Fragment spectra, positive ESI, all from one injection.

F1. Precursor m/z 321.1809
mz 321.180; i 9; label precursor / mz 303.170; i 25; label C17H23N2O3+ (loss of H2O) / mz 293.185; i 9; label C16H25N2O3+ (loss of CO) / mz 285.159; i 6; label C17H21N2O2+ (loss of 2 H2O) / mz 276.178; i 8 / mz 275.175; i 41; label C16H23N2O2+ (loss of CH2O2) / mz 261.159; i 10; label C15H21N2O2+ (loss of C2H4O2) / mz 233.165; i 6; label C14H21N2O+ (loss of C3H4O3) / mz 197.100; i 4 / mz 196.096; i 33; label C10H14NO3+ / mz 179.089; i 7 / mz 178.086; i 59; label C10H12NO2+ / mz 169.105; i 11 / mz 168.101; i 100; label C9H14NO2+ / mz 151.094; i 5 / mz 150.091; i 44; label C9H12NO+ / mz 126.091; i 32; label C7H12NO+ / mz 108.080; i 12; label C7H10N+
Annotation: Likely formula C17H24N2O4 ([M+H]+, ion C17H25N2O4+). Confidence 0.92. tR 314 s.

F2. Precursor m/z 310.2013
mz 310.201; i 64; label precursor / mz 251.127; i 21; label C14H19O4+ (loss of C3H9N) / mz 157.049; i 19; label C7H9O4+ / mz 149.096; i 10; label C10H13O+ / mz 144.101; i 6; label C7H14NO2+ / mz 131.085; i 8; label C10H11+ / mz 121.101; i 17; label C9H13+ / mz 107.085; i 5; label C8H11+ / mz 105.069; i 7; label C8H9+ / mz 103.038; i 6; label C4H7O3+ / mz 93.069; i 6; label C7H9+ / mz 86.031; i 5 / mz 85.028; i 100; label C4H5O2+
Annotation: Level 3: CAR 10:3 | C17H27NO4 | [M+H]+. tR 315 s.

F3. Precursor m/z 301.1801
mz 301.181; i 34; label precursor / mz 283.169; i 44; label C19H23O2+ (loss of H2O) / mz 268.202; i 11 / mz 265.158; i 38; label C19H21O+ (loss of 2 H2O) / mz 242.146; i 25 / mz 241.142; i 35 / mz 201.127; i 30; label C14H17O+ / mz 187.111; i 16; label C13H15O+ / mz 173.096; i 29; label C12H13O+ / mz 163.111; i 13; label C11H15O+ / mz 149.096; i 20; label C10H13O+ / mz 147.080; i 25; label C10H11O+ / mz 135.080; i 15; label C9H11O+ / mz 121.064; i 84; label C8H9O+ / mz 100.075; i 10 / mz 100.047; i 18 / mz 99.044; i 100; label C5H7O2+ / mz 85.028; i 30; label C4H5O2+
Annotation: Composition C19H25O3+; not identified further. Confidence 1.00. tR 335 s.

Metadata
Source given for the study: environmental samples
Mass spectrometer: LTQ Orbitrap Elite
Material: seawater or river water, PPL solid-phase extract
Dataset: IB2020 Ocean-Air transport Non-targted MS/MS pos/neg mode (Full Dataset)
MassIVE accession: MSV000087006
